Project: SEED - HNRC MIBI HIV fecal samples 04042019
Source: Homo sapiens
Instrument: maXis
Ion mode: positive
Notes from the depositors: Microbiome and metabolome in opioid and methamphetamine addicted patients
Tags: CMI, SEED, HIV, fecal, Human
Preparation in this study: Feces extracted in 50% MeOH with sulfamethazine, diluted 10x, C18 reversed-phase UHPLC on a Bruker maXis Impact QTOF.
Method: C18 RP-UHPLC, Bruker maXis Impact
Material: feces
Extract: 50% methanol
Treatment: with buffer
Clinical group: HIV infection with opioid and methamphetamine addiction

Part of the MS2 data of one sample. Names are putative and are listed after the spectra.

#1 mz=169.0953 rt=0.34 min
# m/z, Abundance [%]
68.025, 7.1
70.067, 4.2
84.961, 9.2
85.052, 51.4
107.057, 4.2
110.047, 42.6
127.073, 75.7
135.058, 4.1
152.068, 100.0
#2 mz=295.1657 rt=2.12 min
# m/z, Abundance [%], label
91.055, 15.1, C7H7+
119.049, 21.4, C8H7O+
136.077, 100.0, C8H10NO+
137.078, 8.3, 
#3 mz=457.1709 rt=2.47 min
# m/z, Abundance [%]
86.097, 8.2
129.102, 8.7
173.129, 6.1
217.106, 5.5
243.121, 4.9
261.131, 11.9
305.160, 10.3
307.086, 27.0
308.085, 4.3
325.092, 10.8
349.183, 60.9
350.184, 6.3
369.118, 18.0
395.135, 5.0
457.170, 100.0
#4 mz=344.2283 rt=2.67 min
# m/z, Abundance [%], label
70.067, 7.3, 
84.045, 7.5, 
84.081, 8.3, 
89.061, 100.0, C4H9O2+
110.070, 5.6, 
119.049, 5.4, C8H7O+
120.081, 10.5, 
127.085, 5.3, 
129.103, 13.4, 
130.091, 6.1, 
131.072, 9.0, 
133.087, 85.1, C6H13O3+
134.092, 8.1, 
136.076, 5.7, 
177.113, 20.7, C8H17O4+
178.117, 5.6, 
203.122, 8.1, 
211.080, 7.2, 
327.197, 13.1, 
#5 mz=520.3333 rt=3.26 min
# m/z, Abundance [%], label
86.099, 4.4, 
87.046, 5.9, 
89.061, 88.4, C4H9O2+
90.063, 4.0, 
129.103, 5.5, 
133.086, 100.0, C6H13O3+
134.089, 6.9, 
136.075, 5.3, 
175.097, 6.8, C8H15O4+
177.112, 35.0, C8H17O4+
178.116, 5.0, 
221.138, 4.2, 
503.306, 12.0, C22H47O12+ (NH3 lost)
504.314, 4.2, 
#6 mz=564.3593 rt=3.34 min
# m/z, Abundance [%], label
87.045, 6.5, C4H7O2+
89.061, 70.9, C4H9O2+
131.071, 5.3, C6H11O3+
133.087, 100.0, C6H13O3+
134.090, 5.7, 
177.113, 40.3, C8H17O4+
221.138, 6.7, C10H21O5+
547.333, 15.2, C24H51O13+ (NH3 lost)
548.334, 4.1, 
#7 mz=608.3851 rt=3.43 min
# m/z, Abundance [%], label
87.045, 6.1, C4H7O2+
89.061, 69.4, C4H9O2+
131.071, 5.1, 
133.087, 100.0, C6H13O3+
134.090, 7.1, 
175.097, 5.4, 
177.113, 40.1, C8H17O4+
221.139, 9.0, C10H21O5+
265.164, 4.1, 
591.358, 18.5, 
592.361, 5.9, 
608.384, 5.0, C26H58NO14+ precursor
#8 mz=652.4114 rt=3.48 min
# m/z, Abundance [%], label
87.045, 6.5, C4H7O2+
89.061, 53.3, C4H9O2+
131.071, 6.1, C6H11O3+
133.087, 100.0, C6H13O3+
134.091, 7.0, 
175.097, 7.3, C8H15O4+
177.113, 46.4, C8H17O4+
221.139, 11.9, C10H21O5+
265.164, 5.3, 
635.384, 23.8, 
636.386, 6.8, 
652.412, 10.2, C28H62NO15+ precursor
#9 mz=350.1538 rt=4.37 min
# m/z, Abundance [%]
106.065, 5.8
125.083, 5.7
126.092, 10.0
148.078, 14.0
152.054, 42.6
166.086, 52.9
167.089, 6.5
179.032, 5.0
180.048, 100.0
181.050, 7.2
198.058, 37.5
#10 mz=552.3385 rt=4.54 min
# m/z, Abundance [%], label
89.060, 21.0, C4H9O2+
91.055, 12.8, C7H7+
121.065, 100.0, C8H9O+
133.087, 23.1, C6H13O3+
147.081, 18.4, C10H11O+
165.091, 37.8, C10H13O2+
166.093, 8.9, 
177.110, 10.6, 
209.117, 18.1, C12H17O3+
299.174, 11.7, C15H25NO5+•
300.184, 32.1, 
301.191, 90.5, 
302.198, 12.5, C15H28NO5+
357.110, 6.7, 
424.259, 94.1, 
425.264, 42.5, 
426.274, 77.4, 
427.281, 27.4, 
428.282, 9.6, 
535.304, 13.3, 
549.346, 93.7, 
550.346, 47.3, 
#11 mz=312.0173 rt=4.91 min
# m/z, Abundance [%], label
230.037, 100.0, C13H9ClNO+ (CH3ClO2 lost)
231.045, 70.0, C13H10ClNO+•
232.036, 20.9, 
233.042, 15.2, 
268.005, 5.1, 
#12 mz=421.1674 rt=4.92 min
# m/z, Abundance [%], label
165.070, 11.0, C13H9+
166.078, 32.1, C13H10+•
167.081, 5.4, 
201.047, 100.0, C13H10Cl+
202.050, 15.3, 
203.044, 30.4, 
#13 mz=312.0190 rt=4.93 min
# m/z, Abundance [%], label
230.037, 100.0, C13H9ClNO+ (CH3ClO2 lost)
231.044, 77.4, C13H10ClNO+•
232.036, 24.7, 
233.041, 14.6, 
#14 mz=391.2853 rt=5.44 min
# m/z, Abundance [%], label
107.087, 26.8, C8H11+
119.086, 23.0, C9H11+
135.116, 19.3, 
145.101, 32.1, C11H13+
147.118, 47.1, C11H15+
159.118, 33.1, C12H15+
161.133, 38.0, C12H17+
187.148, 21.6, 
199.148, 21.3, C15H19+
201.165, 32.3, C15H21+
213.163, 35.7, 
215.181, 59.9, C16H23+
216.180, 18.7, 
227.180, 23.9, C17H23+
259.169, 19.3, C17H23O2+
309.260, 65.5, C23H33+ (CH6O4 lost)
310.268, 19.7, 
327.268, 90.6, C23H35O+ (CH2O2 + H2O lost)
328.271, 24.9, 
337.251, 46.5, 
355.264, 100.0, C24H35O2+ (2 H2O lost)
373.272, 25.0, 
#15 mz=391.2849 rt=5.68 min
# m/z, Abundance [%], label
107.086, 18.1, C8H11+
133.102, 22.1, C10H13+
145.102, 100.0, C11H13+
147.117, 86.5, C11H15+
149.133, 24.7, C11H17+
159.117, 31.1, C12H15+
161.132, 22.9, C12H17+
199.148, 41.6, C15H19+
201.046, 25.0, 
201.164, 24.9, C15H21+
211.148, 17.9, 
213.164, 47.5, C16H21+
215.180, 30.9, C16H23+
307.243, 26.5, 
309.258, 97.3, C23H33+ (CH6O4 lost)
310.262, 30.7, 
325.253, 68.8, 
326.257, 23.0, 
337.254, 22.5, C24H33O+ (3 H2O lost)
353.247, 17.3, 
355.263, 53.8, C24H35O2+ (2 H2O lost)
371.257, 19.0, 
#16 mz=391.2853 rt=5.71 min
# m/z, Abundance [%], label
119.087, 25.1, 
133.102, 31.6, C10H13+
145.101, 100.0, C11H13+
146.107, 20.1, 
147.117, 85.4, C11H15+
149.133, 27.6, C11H17+
157.103, 17.9, 
159.118, 34.0, C12H15+
161.134, 28.3, C12H17+
199.150, 43.7, C15H19+
201.047, 31.0, 
201.163, 23.3, 
211.150, 27.8, C16H19+
213.165, 40.3, C16H21+
215.180, 18.9, C16H23+
307.243, 22.8, 
309.258, 85.6, C23H33+ (CH6O4 lost)
310.263, 20.1, 
325.253, 68.0, 
337.252, 23.7, C24H33O+ (3 H2O lost)
353.251, 17.6, 
355.262, 44.8, 
#17 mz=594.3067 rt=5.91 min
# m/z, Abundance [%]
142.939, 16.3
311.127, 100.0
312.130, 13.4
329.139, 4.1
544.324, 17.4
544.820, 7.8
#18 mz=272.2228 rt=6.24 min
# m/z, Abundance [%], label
71.087, 5.3, 
81.071, 5.8, 
85.102, 6.8, C6H13+
90.056, 100.0, C3H8NO2+
95.086, 22.3, C7H11+
109.102, 13.0, C8H13+
#19 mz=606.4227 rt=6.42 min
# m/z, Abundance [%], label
89.061, 43.2, 
121.066, 21.9, C8H9O+
133.086, 79.6, C6H13O3+
134.090, 7.8, 
147.081, 15.3, C10H11O+
165.092, 29.8, C10H13O2+
177.112, 35.2, C8H17O4+
191.107, 7.0, C12H15O2+
209.117, 7.2, 
219.175, 88.3, C15H23O+
220.178, 19.5, 
221.137, 8.1, 
245.190, 7.1, C17H25O+
263.201, 100.0, C17H27O2+
264.205, 19.2, 
307.228, 14.4, C19H31O3+
308.229, 5.9, 
316.188, 9.5, 
491.285, 10.4, C24H43O10+
589.394, 23.9, C31H57O10+ (NH3 lost)
590.396, 8.5, 
606.420, 13.6, C31H60NO10+ precursor
#20 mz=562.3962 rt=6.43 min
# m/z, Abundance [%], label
87.044, 6.3, C4H7O2+
89.061, 45.1, C4H9O2+
121.066, 30.5, C8H9O+
133.087, 74.7, C6H13O3+
135.081, 6.3, C9H11O+
147.081, 17.7, C10H11O+
163.112, 7.1, C11H15O+
165.092, 42.6, C10H13O2+
177.113, 34.2, C8H17O4+
209.116, 13.0, 
219.175, 84.0, C15H23O+
220.178, 13.9, 
221.140, 6.2, C10H21O5+
245.191, 7.9, C17H25O+
263.202, 100.0, C17H27O2+
264.206, 24.9, 
294.204, 12.9, 
307.227, 11.6, C19H31O3+
447.259, 13.8, C22H39O9+
545.371, 21.3, C29H53O9+ (NH3 lost)
546.372, 7.2, 
562.393, 7.0, C29H56NO9+ precursor
#21 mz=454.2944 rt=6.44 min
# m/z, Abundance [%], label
155.012, 5.0, 
282.281, 17.4, C18H36NO+
283.283, 4.9, 
313.275, 100.0, C19H37O3+
314.280, 20.8, 
#22 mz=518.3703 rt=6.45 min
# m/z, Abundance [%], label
89.062, 37.0, 
121.066, 58.1, C8H9O+
133.087, 77.5, 
135.079, 13.4, 
147.082, 26.0, C10H11O+
149.099, 14.7, 
165.092, 46.0, C10H13O2+
177.113, 24.0, 
191.108, 10.6, C12H15O2+
199.095, 10.4, 
209.118, 21.7, C12H17O3+
219.174, 100.0, C15H23O+
220.178, 21.2, 
245.190, 10.4, C17H25O+
263.203, 98.3, C17H27O2+
264.205, 18.3, 
315.186, 13.5, 
403.232, 34.1, 
478.286, 14.2, 
478.784, 13.5, 
502.342, 9.4, C26H48NO8+ (CH4 lost)
515.307, 15.0, 
#23 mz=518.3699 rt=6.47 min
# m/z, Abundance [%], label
89.061, 62.5, 
121.066, 49.4, C8H9O+
133.088, 62.3, 
134.092, 12.4, 
135.116, 12.9, C10H15+
145.101, 11.3, 
147.083, 41.6, 
148.084, 12.4, 
163.113, 21.2, 
165.091, 54.5, C10H13O2+
177.116, 20.4, C11H15NO+•
209.121, 27.9, C15H15N+•
210.120, 15.9, 
219.175, 100.0, C15H23O+
220.175, 13.4, 
220.934, 16.2, 
263.202, 85.1, C17H27O2+
264.197, 12.1, C16H26NO2+
307.226, 11.6, 
403.232, 52.6, C20H35O8+
501.335, 27.3, 
515.304, 14.0, 
#24 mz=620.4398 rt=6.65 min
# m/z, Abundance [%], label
89.061, 42.2, 
121.066, 26.2, C8H9O+
131.071, 5.2, C6H11O3+
133.087, 82.7, C6H13O3+
134.091, 7.0, 
147.082, 19.5, C10H11O+
149.097, 7.8, C10H13O+
165.092, 35.2, C10H13O2+
177.114, 37.5, C8H17O4+
191.108, 6.7, C12H15O2+
209.119, 15.0, C12H17O3+
221.140, 8.8, C10H21O5+
233.191, 77.1, C16H25O+
234.195, 14.3, 
259.207, 8.5, C18H27O+
277.218, 100.0, C18H29O2+
278.222, 21.3, 
321.244, 14.6, C20H33O3+
491.287, 15.3, C24H43O10+
603.413, 33.9, C32H59O10+ (NH3 lost)
604.416, 12.1, 
620.439, 25.2, C32H62NO10+ precursor
#25 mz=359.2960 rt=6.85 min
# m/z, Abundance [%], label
81.072, 26.3, 
93.071, 31.2, C7H9+
95.086, 56.2, C7H11+
107.086, 47.2, C8H11+
109.102, 44.4, C8H13+
121.102, 60.4, C9H13+
123.118, 13.5, 
133.102, 21.1, C10H13+
135.118, 100.0, C10H15+
147.118, 27.0, C11H15+
149.134, 91.7, C11H17+
161.134, 17.6, C12H17+
163.149, 34.5, C12H19+
175.149, 17.2, C13H19+
177.129, 13.4, C12H17O+
177.165, 15.0, C13H21+
189.166, 18.7, 
195.139, 21.7, C12H19O2+
203.180, 15.3, C15H23+
249.187, 13.9, C16H25O2+
263.200, 13.1, C17H27O2+ (C7H12 lost)
359.296, 36.4, C24H39O2+ precursor

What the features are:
1 (169.0953): Ion formula C4H9N8+; adduct and structure open.
2 (295.1657): H-Tyr-Leu-OH, CC(C)CC(NC(=O)C(N)Cc1ccc(O)cc1)C(=O)O or a close isomer (C15H22N2O4, [M+H]+).
Possible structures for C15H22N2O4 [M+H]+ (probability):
H-Tyr-Leu-OH, CC(C)CC(NC(=O)C(N)Cc1ccc(O)cc1)C(=O)O (41%)
H-Tyr-Ile-OH, CCC(C)C(NC(=O)C(N)Cc1ccc(O)cc1)C(=O)O (9%)
other (50%)
3 (457.1709): Not annotated.
4 (344.2283): C14H30O8, seen as [M+NH4]+; assigned to heptaethylene glycol, OCCOCCOCCOCCOCCOCCOCCO.
Possible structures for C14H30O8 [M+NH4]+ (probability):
heptaethylene glycol, OCCOCCOCCOCCOCCOCCOCCO (91%)
other (9%)
5 (520.3333): [M+NH4]+ of C22H46O12. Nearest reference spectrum undecaethylene glycol, OCCOCCOCCOCCOCCOCCOCCOCCOCCOCCOCCO; the fit is partial, so an isomer is as likely.
6 (564.3593): C24H50O13, seen as [M+NH4]+. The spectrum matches dodecaethylene glycol, OCCOCCOCCOCCOCCOCCOCCOCCOCCOCCOCCOCCO (MSI level 2).
7 (608.3851): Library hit: HO-PEG13-OH; C26H54O14; [M+NH4]+; OCCOCCOCCOCCOCCOCCOCCOCCOCCOCCOCCOCCOCCO.
8 (652.4114): [M+NH4]+ of C28H58O15. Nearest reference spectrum HO-PEG14-OH, OCCOCCOCCOCCOCCOCCOCCOCCOCCOCCOCCOCCOCCOCCO; the fit is partial, so an isomer is as likely.
9 (350.1538): Unassigned.
10 (552.3385): Ion formula C26H50NO11+; adduct and structure open.
11 (312.0173): 5-Hydroxy Diclofenac, O=C(O)Cc1cc(O)ccc1Nc1c(Cl)cccc1Cl or a close isomer (C14H11Cl2NO3, [M+H]+). Likely class: Benzene and substituted derivatives.
Possible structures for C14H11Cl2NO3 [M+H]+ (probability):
4`-Hydroxy Diclofenac, O=C(O)Cc1ccccc1Nc1c(Cl)cc(O)cc1Cl (30%)
5-Hydroxy Diclofenac, O=C(O)Cc1cc(O)ccc1Nc1c(Cl)cccc1Cl (11%)
3'-hydroxydiclofenac, O=C(O)Cc1ccccc1Nc1c(Cl)ccc(O)c1Cl (7%)
other (52%)
12 (421.1674): C25H26ClN2O2+; most likely C25H25ClN2O2 as [M+H]+. No structure assigned.
Possible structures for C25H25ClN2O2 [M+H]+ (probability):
O=C(O)c1ccc(CN2CCN(C(c3ccccc3)c3ccc(Cl)cc3)CC2)cc1 (13%)
Clc1ccc(C(c2ccccc2)N2CCN(Cc3ccc4c(c3)OCO4)CC2)cc1 (in silico) (5%)
other (82%)
13 (312.0190): 5-Hydroxy Diclofenac, O=C(O)Cc1cc(O)ccc1Nc1c(Cl)cccc1Cl or a close isomer (C14H11Cl2NO3, [M+H]+).
Possible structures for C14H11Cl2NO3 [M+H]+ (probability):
4`-Hydroxy Diclofenac, O=C(O)Cc1ccccc1Nc1c(Cl)cc(O)cc1Cl (30%)
5-Hydroxy Diclofenac, O=C(O)Cc1cc(O)ccc1Nc1c(Cl)cccc1Cl (11%)
3'-hydroxydiclofenac, O=C(O)Cc1ccccc1Nc1c(Cl)ccc(O)c1Cl (7%)
other (52%)
14 (391.2853): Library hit: 12-Ketolithocholic acid; C24H38O4; [M+H]+; O=C(O)CCC(C)C1CCC2C3CCC4CC(O)CCC4(C)C3CC(=O)C12C.
15 (391.2849): [M+H]+ of C24H38O4. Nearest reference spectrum 12-Ketolithocholic acid, CC(CCC(=O)O)C1CCC2C3CCC4CC(O)CCC4(C)C3CC(=O)C12C; the fit is partial, so an isomer is as likely.
16 (391.2853): Tentative: 12-Ketolithocholic acid (C24H38O4, [M+H]+), CC(CCC(=O)O)C1CCC2C3CCC4CC(O)CCC4(C)C3CC(=O)C12C, or a close isomer.
17 (594.3067): Unassigned.
18 (272.2228): Ion formula C15H30NO3+; adduct and structure open.
19 (606.4227): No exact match. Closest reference: Nonoxynol-9, CCCCCCCCCc1ccc(OCCOCCOCCOCCOCCOCCOCCOCCOCCO)cc1 ([M+NH4]+ 634.4525), shifted by -28.0313 (-C2H4). Ion C31H60NO10+, neutral C31H56O10. The scaffold is a hypothesis.
20 (562.3962): C29H56NO9+; most likely C29H52O9 as [M+NH4]+. No structure assigned.
21 (454.2944): lysophosphatidylethanolamine; LPE 16:0; C21H44NO7P; [M+H]+.
22 (518.3703): C27H52NO8+; most likely C27H48O8 as [M+NH4]+. No structure assigned.
23 (518.3699): Ion formula C27H52NO8+; adduct and structure open. Likely class: Benzene and substituted derivatives.
24 (620.4398): C32H62NO10+; most likely C32H58O10 as [M+NH4]+. No structure assigned. Likely class: Benzene and substituted derivatives.
Possible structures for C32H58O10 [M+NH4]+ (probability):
Igepal CA, CC(C)(C)CC(C)(C)c1ccc(OCCOCCOCCOCCOCCOCCOCCOCCOCCO)cc1 (44%)
CCCCCCCCc1ccc(OCCOCCOCCOCCOCCOCCOCCOCCOCCO)cc1 (14%)
other (42%)
25 (359.2960): Ion formula C24H39O2+; adduct and structure open.
